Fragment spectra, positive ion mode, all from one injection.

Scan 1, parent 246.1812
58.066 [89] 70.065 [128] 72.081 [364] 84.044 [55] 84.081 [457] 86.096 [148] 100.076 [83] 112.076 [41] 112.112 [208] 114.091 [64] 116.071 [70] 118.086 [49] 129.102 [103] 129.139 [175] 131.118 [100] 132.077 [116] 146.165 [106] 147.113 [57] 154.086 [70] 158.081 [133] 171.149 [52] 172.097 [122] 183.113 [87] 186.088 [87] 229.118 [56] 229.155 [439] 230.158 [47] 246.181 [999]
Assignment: Likely formula C11H23N3O3 ([M+H]+, ion C11H24N3O3+). Likely class: Carboxylic acids and derivatives. Estimated probability 0.98. RT 0.3 min.
Annotated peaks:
58.066 = C3H8N+ (loss of C8H16N2O3)
70.065 = C4H8N+ (loss of C7H16N2O3)
72.081 = C4H10N+ (loss of C7H14N2O3)
84.044 = C4H6NO+ (loss of C7H18N2O2)
84.081 = C5H10N+ (loss of C6H14N2O3)
86.096 = C5H12N+ (loss of C6H12N2O3)
100.076 = C5H10NO+ (loss of C6H14N2O2)
112.076 = C6H10NO+ (loss of C5H14N2O2)
112.112 = C7H14N+ (loss of C4H10N2O3)
114.091 = C6H12NO+ (loss of C5H12N2O2)
116.071 = C5H10NO2+ (loss of C6H14N2O)
118.086 = C5H12NO2+ (loss of C6H12N2O)
129.102 = C6H13N2O+ (loss of C5H11NO2)
129.139 = C7H17N2+ (loss of C4H7NO3)
131.118 = C6H15N2O+ (loss of C5H9NO2)
132.077 = C4H10N3O2+ (loss of C7H14O)
146.165 = C7H20N3+ (loss of C4H4O3)
147.113 = C6H15N2O2+ (loss of C5H9NO)
154.086 = C8H12NO2+ (loss of C3H12N2O)
158.081 = C7H12NO3+ (loss of C4H12N2)
171.149 = C9H19N2O+ (loss of C2H5NO2)
172.097 = C8H14NO3+ (loss of C3H10N2)
183.113 = C9H15N2O2+ (loss of C2H9NO)
229.155 = C11H21N2O3+ (loss of NH3)
246.181 = C11H24N3O3+ (precursor)
Structure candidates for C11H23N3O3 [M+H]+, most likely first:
45% N8-succinylspermidine, NCCCNCCCCNC(=O)CCC(=O)O
55% something else

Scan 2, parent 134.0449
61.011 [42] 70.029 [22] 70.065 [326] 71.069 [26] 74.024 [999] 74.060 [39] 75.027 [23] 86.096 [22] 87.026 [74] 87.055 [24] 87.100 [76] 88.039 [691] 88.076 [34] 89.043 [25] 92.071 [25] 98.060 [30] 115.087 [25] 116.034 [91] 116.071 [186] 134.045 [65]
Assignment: C4H7NO4, seen as [M+H]+; assigned to Aspartic acid, NC(CC(=O)O)C(=O)O. Likely class: Carboxylic acids and derivatives. Estimated probability 0.95. RT 0.3 min.
Annotated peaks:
74.024 = C2H4NO2+ (loss of C2H4O2)
88.039 = C3H6NO2+ (loss of CH2O2)
116.034 = C4H6NO3+ (loss of H2O)
134.045 = C4H8NO4+ (precursor)
Structure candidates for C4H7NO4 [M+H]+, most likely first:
95% Aspartic acid, NC(CC(=O)O)C(=O)O
5% something else

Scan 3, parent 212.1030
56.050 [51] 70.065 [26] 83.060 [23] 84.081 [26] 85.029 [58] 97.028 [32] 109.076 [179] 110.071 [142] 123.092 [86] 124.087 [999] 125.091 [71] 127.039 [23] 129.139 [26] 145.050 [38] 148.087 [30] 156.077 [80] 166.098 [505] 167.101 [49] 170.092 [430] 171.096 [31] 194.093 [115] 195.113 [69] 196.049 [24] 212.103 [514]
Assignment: Likely formula C9H13N3O3 ([M+H]+, ion C9H14N3O3+). Likely class: Carboxylic acids and derivatives. Estimated probability 0.98. RT 0.3 min.
Annotated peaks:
56.050 = C3H6N+ (loss of C6H8N2O3)
85.029 = C4H5O2+ (loss of C5H9N3O)
109.076 = C6H9N2+ (loss of C3H5NO3)
110.071 = C5H8N3+ (loss of C4H6O3)
123.092 = C7H11N2+ (loss of C2H3NO3)
124.087 = C6H10N3+ (loss of C3H4O3)
156.077 = C6H10N3O2+ (loss of C3H4O)
166.098 = C8H12N3O+ (loss of CH2O2)
170.092 = C7H12N3O2+ (loss of C2H2O)
194.093 = C9H12N3O2+ (loss of H2O)
212.103 = C9H14N3O3+ (precursor)

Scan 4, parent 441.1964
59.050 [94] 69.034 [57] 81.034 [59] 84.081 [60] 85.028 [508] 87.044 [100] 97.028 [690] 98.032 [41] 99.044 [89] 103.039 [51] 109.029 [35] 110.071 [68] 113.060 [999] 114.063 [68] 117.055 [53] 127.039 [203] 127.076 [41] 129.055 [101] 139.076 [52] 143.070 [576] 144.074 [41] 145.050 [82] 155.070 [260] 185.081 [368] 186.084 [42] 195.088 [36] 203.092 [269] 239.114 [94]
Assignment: The ion is C18H33O12+. Estimated probability 0.92. RT 0.4 min.
Annotated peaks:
59.050 = C3H7O+
69.034 = C4H5O+
81.034 = C5H5O+
85.028 = C4H5O2+
87.044 = C4H7O2+
97.028 = C5H5O2+
99.044 = C5H7O2+
103.039 = C4H7O3+
113.060 = C6H9O2+
117.055 = C5H9O3+
127.039 = C6H7O3+
127.076 = C7H11O2+
129.055 = C6H9O3+
139.076 = C8H11O2+
143.070 = C7H11O3+
145.050 = C6H9O4+
155.070 = C8H11O3+
185.081 = C9H13O4+
203.092 = C9H15O5+

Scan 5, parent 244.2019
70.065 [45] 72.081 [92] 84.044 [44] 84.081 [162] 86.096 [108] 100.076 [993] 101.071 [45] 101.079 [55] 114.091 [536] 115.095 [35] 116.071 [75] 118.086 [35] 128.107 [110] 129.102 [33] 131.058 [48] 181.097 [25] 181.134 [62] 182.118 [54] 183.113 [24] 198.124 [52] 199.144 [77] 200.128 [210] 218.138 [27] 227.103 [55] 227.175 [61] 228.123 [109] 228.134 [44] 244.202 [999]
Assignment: The ion is C12H26N3O2+. Likely class: Carboxylic acids and derivatives. Estimated probability 1.00. RT 0.4 min.
Annotated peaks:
70.065 = C4H8N+ (loss of C8H18N2O2)
72.081 = C4H10N+ (loss of C8H16N2O2)
84.044 = C4H6NO+ (loss of C8H20N2O)
84.081 = C5H10N+ (loss of C7H16N2O2)
86.096 = C5H12N+ (loss of C7H14N2O2)
100.076 = C5H10NO+ (loss of C7H16N2O)
101.071 = C4H9N2O+ (loss of C8H17NO)
114.091 = C6H12NO+ (loss of C6H14N2O)
116.071 = C5H10NO2+ (loss of C7H16N2)
128.107 = C7H14NO+ (loss of C5H12N2O)
181.134 = C10H17N2O+ (loss of C2H9NO)
199.144 = C10H19N2O2+ (loss of C2H7N)
227.175 = C12H23N2O2+ (loss of NH3)
244.202 = C12H26N3O2+ (precursor)

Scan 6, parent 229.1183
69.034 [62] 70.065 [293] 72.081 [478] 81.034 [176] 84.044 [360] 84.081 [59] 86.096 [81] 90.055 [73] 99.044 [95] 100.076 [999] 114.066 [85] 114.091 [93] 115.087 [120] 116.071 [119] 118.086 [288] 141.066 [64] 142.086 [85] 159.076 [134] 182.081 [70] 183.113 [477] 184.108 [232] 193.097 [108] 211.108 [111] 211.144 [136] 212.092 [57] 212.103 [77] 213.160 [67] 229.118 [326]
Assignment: The ion is C10H17N2O4+. Likely class: Carboxylic acids and derivatives. Estimated probability 1.00. RT 0.4 min.
Annotated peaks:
69.034 = C4H5O+ (loss of C6H12N2O3)
70.065 = C4H8N+ (loss of C6H9NO4)
72.081 = C4H10N+ (loss of C6H7NO4)
81.034 = C5H5O+ (loss of C5H12N2O3)
84.044 = C4H6NO+ (loss of C6H11NO3)
84.081 = C5H10N+ (loss of C5H7NO4)
86.096 = C5H12N+ (loss of C5H5NO4)
90.055 = C3H8NO2+ (loss of C7H9NO2)
99.044 = C5H7O2+ (loss of C5H10N2O2)
100.076 = C5H10NO+ (loss of C5H7NO3)
114.091 = C6H12NO+ (loss of C4H5NO3)
115.087 = C5H11N2O+ (loss of C5H6O3)
116.071 = C5H10NO2+ (loss of C5H7NO2)
118.086 = C5H12NO2+ (loss of C5H5NO2)
141.066 = C6H9N2O2+ (loss of C4H8O2)
142.086 = C7H12NO2+ (loss of C3H5NO2)
159.076 = C6H11N2O3+ (loss of C4H6O)
182.081 = C9H12NO3+ (loss of CH5NO)
183.113 = C9H15N2O2+ (loss of CH2O2)
193.097 = C10H13N2O2+ (loss of 2 H2O)
211.108 = C10H15N2O3+ (loss of H2O)
212.092 = C10H14NO4+ (loss of NH3)
229.118 = C10H17N2O4+ (precursor)

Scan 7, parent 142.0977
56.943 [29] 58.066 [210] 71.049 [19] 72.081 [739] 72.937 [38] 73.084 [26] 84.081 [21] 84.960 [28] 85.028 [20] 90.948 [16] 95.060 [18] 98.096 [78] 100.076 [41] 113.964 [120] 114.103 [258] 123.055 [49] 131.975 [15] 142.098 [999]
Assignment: The ion is C6H12N3O+. Estimated probability 0.95. RT 0.3 min.
Annotated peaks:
58.066 = C3H8N+ (loss of C3H4N2O)
72.081 = C4H10N+ (loss of C2H2N2O)
100.076 = C5H10NO+ (loss of CH2N2)
114.103 = C5H12N3+ (loss of CO)
142.098 = C6H12N3O+ (precursor)
Structure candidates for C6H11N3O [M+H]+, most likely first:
31% 2-imino-1,5,5-trimethylimidazolidin-4-one, CN1C(=N)NC(=O)C1(C)C
69% something else

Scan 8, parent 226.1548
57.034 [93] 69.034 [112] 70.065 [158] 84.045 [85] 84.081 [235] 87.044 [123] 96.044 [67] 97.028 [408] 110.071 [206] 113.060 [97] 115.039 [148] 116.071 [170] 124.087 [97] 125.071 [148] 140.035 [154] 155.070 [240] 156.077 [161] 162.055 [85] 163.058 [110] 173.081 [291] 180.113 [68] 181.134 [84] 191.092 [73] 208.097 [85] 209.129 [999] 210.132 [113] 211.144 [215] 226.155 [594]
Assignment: Best ion formula, uncertain: C11H20N3O2+. Estimated probability 0.80. RT 0.4 min.
Annotated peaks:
57.034 = C3H5O+ (loss of C8H15N3O)
69.034 = C4H5O+ (loss of C7H15N3O)
70.065 = C4H8N+ (loss of C7H12N2O2)
84.045 = C4H6NO+ (loss of C7H14N2O)
84.081 = C5H10N+ (loss of C6H10N2O2)
87.044 = C4H7O2+ (loss of C7H13N3)
96.044 = C5H6NO+ (loss of C6H14N2O)
97.028 = C5H5O2+ (loss of C6H15N3)
110.071 = C5H8N3+ (loss of C6H12O2)
113.060 = C6H9O2+ (loss of C5H11N3)
116.071 = C5H10NO2+ (loss of C6H10N2)
124.087 = C6H10N3+ (loss of C5H10O2)
125.071 = C6H9N2O+ (loss of C5H11NO)
156.077 = C6H10N3O2+ (loss of C5H10)
180.113 = C9H14N3O+ (loss of C2H6O)
181.134 = C10H17N2O+ (loss of CH3NO)
209.129 = C11H17N2O2+ (loss of NH3)
226.155 = C11H20N3O2+ (precursor)

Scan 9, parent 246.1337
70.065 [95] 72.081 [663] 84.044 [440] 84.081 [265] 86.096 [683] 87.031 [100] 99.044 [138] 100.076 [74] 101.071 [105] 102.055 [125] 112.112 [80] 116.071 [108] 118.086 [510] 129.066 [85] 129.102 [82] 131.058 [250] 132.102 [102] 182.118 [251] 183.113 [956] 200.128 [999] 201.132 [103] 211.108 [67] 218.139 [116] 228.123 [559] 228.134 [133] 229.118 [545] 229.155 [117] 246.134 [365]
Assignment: The ion is C11H20NO5+. Likely class: Carboxylic acids and derivatives. Estimated probability 0.95. RT 0.4 min.
Annotated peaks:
70.065 = C4H8N+ (loss of C7H12O5)
72.081 = C4H10N+ (loss of C7H10O5)
84.044 = C4H6NO+ (loss of C7H14O4)
84.081 = C5H10N+ (loss of C6H10O5)
86.096 = C5H12N+ (loss of C6H8O5)
99.044 = C5H7O2+ (loss of C6H13NO3)
100.076 = C5H10NO+ (loss of C6H10O4)
102.055 = C4H8NO2+ (loss of C7H12O3)
112.112 = C7H14N+ (loss of C4H6O5)
116.071 = C5H10NO2+ (loss of C6H10O3)
118.086 = C5H12NO2+ (loss of C6H8O3)
132.102 = C6H14NO2+ (loss of C5H6O3)
182.118 = C10H16NO2+ (loss of CH2O2 + H2O)
200.128 = C10H18NO3+ (loss of CH2O2)
218.139 = C10H20NO4+ (loss of CO)
228.123 = C11H18NO4+ (loss of H2O)
246.134 = C11H20NO5+ (precursor)

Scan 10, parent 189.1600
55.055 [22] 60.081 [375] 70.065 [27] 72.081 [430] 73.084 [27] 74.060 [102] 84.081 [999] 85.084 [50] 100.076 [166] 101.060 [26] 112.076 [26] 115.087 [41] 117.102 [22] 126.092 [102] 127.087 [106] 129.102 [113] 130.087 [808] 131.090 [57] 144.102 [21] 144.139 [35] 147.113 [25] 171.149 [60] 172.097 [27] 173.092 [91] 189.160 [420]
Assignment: Tentative: Nepsilon,nepsilon,nepsilon-trimethyllysine (C9H20N2O2, [M+H]+), C[N+](C)(C)CCCCC(N)C(=O)[O-], or a close isomer. Compound class: Organic acids and derivatives > Carboxylic acids and derivatives. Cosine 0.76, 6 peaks. RT 0.2 min.
Annotated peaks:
60.081 = C3H10N+ (loss of C6H11NO2)
84.081 = C5H10N+ (loss of C4H11NO2)
130.087 = C6H12NO2+ (loss of C3H9N)
144.139 = C8H18NO+ (loss of CH3NO)
189.160 = C9H21N2O2+ (precursor)

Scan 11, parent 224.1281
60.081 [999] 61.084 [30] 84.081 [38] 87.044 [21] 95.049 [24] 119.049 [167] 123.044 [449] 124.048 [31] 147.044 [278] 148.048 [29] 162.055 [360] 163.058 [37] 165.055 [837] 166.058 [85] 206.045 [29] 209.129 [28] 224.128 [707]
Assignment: The ion is C12H18NO3+. Likely class: Carboxylic acids and derivatives. Estimated probability 1.00. RT 0.4 min.
Annotated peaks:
60.081 = C3H10N+ (loss of C9H8O3)
119.049 = C8H7O+ (loss of C4H11NO2)
123.044 = C7H7O2+ (loss of C5H11NO)
147.044 = C9H7O2+ (loss of C3H11NO)
162.055 = C9H8NO2+ (loss of C3H10O)
165.055 = C9H9O3+ (loss of C3H9N)
224.128 = C12H18NO3+ (precursor)

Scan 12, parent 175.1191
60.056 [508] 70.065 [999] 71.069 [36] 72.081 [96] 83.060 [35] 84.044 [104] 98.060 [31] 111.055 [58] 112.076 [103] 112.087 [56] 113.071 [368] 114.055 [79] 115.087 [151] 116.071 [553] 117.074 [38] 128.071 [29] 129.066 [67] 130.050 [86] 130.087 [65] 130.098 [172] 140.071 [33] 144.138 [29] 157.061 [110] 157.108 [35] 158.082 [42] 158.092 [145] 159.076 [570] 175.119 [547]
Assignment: The ion is C6H15N4O2+. Likely class: Carboxylic acids and derivatives. Possibly formed in the source. Estimated probability 1.00. RT 0.2 min.
Annotated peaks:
70.065 = C4H8N+ (loss of C2H7N3O2)
72.081 = C4H10N+ (loss of C2H5N3O2)
84.044 = C4H6NO+ (loss of C2H9N3O)
111.055 = C5H7N2O+ (loss of CH8N2O)
112.087 = C5H10N3+ (loss of CH5NO2)
113.071 = C5H9N2O+ (loss of CH6N2O)
114.055 = C5H8NO2+ (loss of CH7N3)
115.087 = C5H11N2O+ (loss of CH4N2O)
116.071 = C5H10NO2+ (loss of CH5N3)
129.066 = C5H9N2O2+ (loss of CH6N2)
130.098 = C5H12N3O+ (loss of CH3NO)
158.092 = C6H12N3O2+ (loss of NH3)
175.119 = C6H15N4O2+ (precursor)

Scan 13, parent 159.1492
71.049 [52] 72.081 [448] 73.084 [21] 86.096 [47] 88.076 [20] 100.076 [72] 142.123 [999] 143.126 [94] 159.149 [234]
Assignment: Likely formula C8H18N2O ([M+H]+, ion C8H19N2O+). Likely class: Carboximidic acids and derivatives. Estimated probability 0.99. RT 0.4 min.
Annotated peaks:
71.049 = C4H7O+ (loss of C4H12N2)
72.081 = C4H10N+ (loss of C4H9NO)
86.096 = C5H12N+ (loss of C3H7NO)
100.076 = C5H10NO+ (loss of C3H9N)
142.123 = C8H16NO+ (loss of NH3)
159.149 = C8H19N2O+ (precursor)
Structure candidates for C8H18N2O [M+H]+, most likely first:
12% CCC=C(O)NCCCCN (in silico)
88% something else

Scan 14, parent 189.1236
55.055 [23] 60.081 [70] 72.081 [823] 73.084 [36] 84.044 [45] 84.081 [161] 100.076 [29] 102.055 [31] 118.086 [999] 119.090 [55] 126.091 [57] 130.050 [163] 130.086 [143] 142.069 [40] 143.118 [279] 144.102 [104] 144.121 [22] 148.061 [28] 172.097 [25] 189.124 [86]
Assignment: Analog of Gly-Val (CC(C)C(NC(=O)CN)C(=O)O); mass difference +14.0157, +CH2. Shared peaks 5, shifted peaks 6. Likely C8H16N2O3, observed as [M+H]+. Probably one more CH2 (methylated form or homolog); the site is not known. The formula is firmer than the structure. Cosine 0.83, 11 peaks. RT 0.3 min.
Annotated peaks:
55.055 = C4H7+ (loss of C4H10N2O3)
72.081 = C4H10N+ (loss of C4H7NO3)
84.044 = C4H6NO+ (loss of C4H11NO2)
84.081 = C5H10N+ (loss of C3H7NO3)
118.086 = C5H12NO2+ (loss of C3H5NO)
130.086 = C6H12NO2+ (loss of C2H5NO)
143.118 = C7H15N2O+ (loss of CH2O2)
144.102 = C7H14NO2+ (loss of CH3NO)
189.124 = C8H17N2O3+ (precursor)

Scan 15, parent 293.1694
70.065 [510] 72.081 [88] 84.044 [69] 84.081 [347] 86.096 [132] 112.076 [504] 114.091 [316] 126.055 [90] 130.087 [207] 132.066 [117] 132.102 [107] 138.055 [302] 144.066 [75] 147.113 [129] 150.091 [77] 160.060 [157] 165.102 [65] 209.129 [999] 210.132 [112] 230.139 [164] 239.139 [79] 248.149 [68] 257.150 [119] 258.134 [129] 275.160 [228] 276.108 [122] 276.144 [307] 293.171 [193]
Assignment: Likely formula C12H24N2O6 ([M+H]+, ion C12H25N2O6+). Estimated probability 0.97. RT 0.3 min.
Annotated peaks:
70.065 = C4H8N+
72.081 = C4H10N+
84.044 = C4H6NO+
84.081 = C5H10N+
86.096 = C5H12N+
112.076 = C6H10NO+ (loss of C6H15NO5)
114.091 = C6H12NO+ (loss of C6H13NO5)
126.055 = C6H8NO2+ (loss of C6H17NO4)
130.087 = C6H12NO2+ (loss of C6H13NO4)
132.066 = C5H10NO3+ (loss of C7H15NO3)
132.102 = C6H14NO2+ (loss of C6H11NO4)
138.055 = C7H8NO2+ (loss of C5H17NO4)
144.066 = C6H10NO3+ (loss of C6H15NO3)
147.113 = C6H15N2O2+ (loss of C6H10O4)
150.091 = C9H12NO+ (loss of C3H13NO5)
160.060 = C6H10NO4+ (loss of C6H15NO2)
165.102 = C9H13N2O+ (loss of C3H12O5)
209.129 = C11H17N2O2+ (loss of CH8O4)
230.139 = C11H20NO4+ (loss of CH5NO2)
239.139 = C12H19N2O3+ (loss of 3 H2O)
248.149 = C11H22NO5+ (loss of CH3NO)
257.150 = C12H21N2O4+ (loss of 2 H2O)
258.134 = C12H20NO5+ (loss of H2O + NH3)
275.160 = C12H23N2O5+ (loss of H2O)
276.144 = C12H22NO6+ (loss of NH3)
293.171 = C12H25N2O6+ (precursor)

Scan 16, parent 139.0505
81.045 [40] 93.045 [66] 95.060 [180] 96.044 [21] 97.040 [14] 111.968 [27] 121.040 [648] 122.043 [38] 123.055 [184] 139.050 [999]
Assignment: Level 3: C6H6N2O2 | [M+H]+ | Urocanic acid or isomer | O=C(O)C=Cc1cnc[nH]1. Belongs to Azoles. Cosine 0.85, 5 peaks. RT 0.3 min.
Annotated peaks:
93.045 = C5H5N2+ (loss of CH2O2)
95.060 = C5H7N2+ (loss of CO2)
97.040 = C4H5N2O+ (loss of C2H2O)
121.040 = C6H5N2O+ (loss of H2O)
139.050 = C6H7N2O2+ (precursor)

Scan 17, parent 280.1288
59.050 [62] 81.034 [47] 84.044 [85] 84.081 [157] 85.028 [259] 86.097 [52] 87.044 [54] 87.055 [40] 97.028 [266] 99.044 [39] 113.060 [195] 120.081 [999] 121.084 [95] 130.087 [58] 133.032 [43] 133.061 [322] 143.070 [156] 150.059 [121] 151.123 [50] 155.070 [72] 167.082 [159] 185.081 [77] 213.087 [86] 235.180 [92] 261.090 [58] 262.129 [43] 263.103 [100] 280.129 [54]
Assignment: Best ion formula, uncertain: C13H18N3O4+. Likely class: Carboxylic acids and derivatives. Estimated probability 0.56. RT 0.4 min.
Annotated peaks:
59.050 = C3H7O+
81.034 = C5H5O+ (loss of C8H13N3O3)
84.044 = C4H6NO+ (loss of C9H12N2O3)
84.081 = C5H10N+ (loss of C8H8N2O4)
85.028 = C4H5O2+ (loss of C9H13N3O2)
86.097 = C5H12N+ (loss of C8H6N2O4)
87.044 = C4H7O2+ (loss of C9H11N3O2)
87.055 = C3H7N2O+ (loss of C10H11NO3)
97.028 = C5H5O2+ (loss of C8H13N3O2)
113.060 = C6H9O2+ (loss of C7H9N3O2)
120.081 = C8H10N+ (loss of C5H8N2O4)
130.087 = C6H12NO2+ (loss of C7H6N2O2)
133.061 = C4H9N2O3+ (loss of C9H9NO)
143.070 = C7H11O3+ (loss of C6H7N3O)
151.123 = C9H15N2+ (loss of C4H3NO4)
155.070 = C8H11O3+ (loss of C5H7N3O)
167.082 = C8H11N2O2+ (loss of C5H7NO2)
185.081 = C9H13O4+ (loss of C4H5N3)
213.087 = C9H13N2O4+ (loss of C4H5N)
263.103 = C13H15N2O4+ (loss of NH3)
280.129 = C13H18N3O4+ (precursor)
Structure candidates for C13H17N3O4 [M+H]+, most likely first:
14% Phe-Asn, NC(=O)CC(NC(=O)C(N)Cc1ccccc1)C(=O)O
86% something else

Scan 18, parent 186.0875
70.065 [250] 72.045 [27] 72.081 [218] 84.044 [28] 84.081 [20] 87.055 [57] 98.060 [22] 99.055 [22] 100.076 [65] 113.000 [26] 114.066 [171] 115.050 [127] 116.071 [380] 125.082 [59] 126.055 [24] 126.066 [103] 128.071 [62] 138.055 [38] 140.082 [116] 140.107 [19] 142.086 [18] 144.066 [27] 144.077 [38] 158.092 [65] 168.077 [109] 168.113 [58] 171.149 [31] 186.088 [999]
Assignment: Best ion formula, uncertain: C7H12N3O3+. Estimated probability 0.59. RT 0.3 min.
Annotated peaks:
70.065 = C4H8N+ (loss of C3H4N2O3)
72.045 = C3H6NO+ (loss of C4H6N2O2)
72.081 = C4H10N+ (loss of C3H2N2O3)
84.044 = C4H6NO+ (loss of C3H6N2O2)
84.081 = C5H10N+ (loss of C2H2N2O3)
87.055 = C3H7N2O+ (loss of C4H5NO2)
98.060 = C5H8NO+ (loss of C2H4N2O2)
99.055 = C4H7N2O+ (loss of C3H5NO2)
100.076 = C5H10NO+ (loss of C2H2N2O2)
114.066 = C4H8N3O+ (loss of C3H4O2)
115.050 = C4H7N2O2+ (loss of C3H5NO)
116.071 = C5H10NO2+ (loss of C2H2N2O)
126.055 = C6H8NO2+ (loss of CH4N2O)
126.066 = C5H8N3O+ (loss of C2H4O2)
128.071 = C6H10NO2+ (loss of CH2N2O)
140.082 = C6H10N3O+ (loss of CH2O2)
144.066 = C6H10NO3+ (loss of CH2N2)
144.077 = C5H10N3O2+ (loss of C2H2O)
158.092 = C6H12N3O2+ (loss of CO)
168.077 = C7H10N3O2+ (loss of H2O)
186.088 = C7H12N3O3+ (precursor)

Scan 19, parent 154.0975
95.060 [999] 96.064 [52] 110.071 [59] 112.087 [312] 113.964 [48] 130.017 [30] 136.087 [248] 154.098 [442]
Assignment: The ion is C7H12N3O+. Estimated probability 1.00. RT 0.3 min.
Annotated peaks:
95.060 = C5H7N2+ (loss of C2H5NO)
110.071 = C5H8N3+ (loss of C2H4O)
112.087 = C5H10N3+ (loss of C2H2O)
136.087 = C7H10N3+ (loss of H2O)
154.098 = C7H12N3O+ (precursor)

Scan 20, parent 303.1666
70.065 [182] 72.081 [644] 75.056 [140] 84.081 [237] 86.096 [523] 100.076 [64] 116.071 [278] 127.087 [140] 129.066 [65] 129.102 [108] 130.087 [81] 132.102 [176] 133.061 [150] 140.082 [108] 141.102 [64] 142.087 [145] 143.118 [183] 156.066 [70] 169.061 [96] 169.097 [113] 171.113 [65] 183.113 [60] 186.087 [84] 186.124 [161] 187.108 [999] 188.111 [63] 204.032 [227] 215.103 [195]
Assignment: Likely formula C12H22N4O5 ([M+H]+, ion C12H23N4O5+). Estimated probability 0.93. RT 0.4 min.
Annotated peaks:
70.065 = C4H8N+
72.081 = C4H10N+
75.056 = C2H7N2O+
84.081 = C5H10N+
86.096 = C5H12N+
100.076 = C5H10NO+
116.071 = C5H10NO2+ (loss of C7H13N3O3)
127.087 = C6H11N2O+ (loss of C6H12N2O4)
129.066 = C5H9N2O2+ (loss of C7H14N2O3)
129.102 = C6H13N2O+ (loss of C6H10N2O4)
130.087 = C6H12NO2+ (loss of C6H11N3O3)
132.102 = C6H14NO2+ (loss of C6H9N3O3)
133.061 = C4H9N2O3+ (loss of C8H14N2O2)
140.082 = C6H10N3O+ (loss of C6H13NO4)
141.102 = C7H13N2O+ (loss of C5H10N2O4)
142.087 = C7H12NO2+ (loss of C5H11N3O3)
143.118 = C7H15N2O+ (loss of C5H8N2O4)
156.066 = C7H10NO3+ (loss of C5H13N3O2)
169.061 = C7H9N2O3+ (loss of C5H14N2O2)
169.097 = C8H13N2O2+ (loss of C4H10N2O3)
171.113 = C8H15N2O2+ (loss of C4H8N2O3)
183.113 = C9H15N2O2+ (loss of C3H8N2O3)
186.087 = C7H12N3O3+ (loss of C5H11NO2)
186.124 = C8H16N3O2+ (loss of C4H7NO3)
187.108 = C8H15N2O3+ (loss of C4H8N2O2)
215.103 = C9H15N2O4+ (loss of C3H8N2O)

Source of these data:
Source: Homo sapiens
Acquired on: Q Exactive
Preparation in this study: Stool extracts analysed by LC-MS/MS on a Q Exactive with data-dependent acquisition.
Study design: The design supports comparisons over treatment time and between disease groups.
Time: week 3
Material: feces
Clinical group: Crohn's disease
Data set: Untargeted Metabolomics Samples UCSD
Keywords: untargeted metabolomics, LCMS
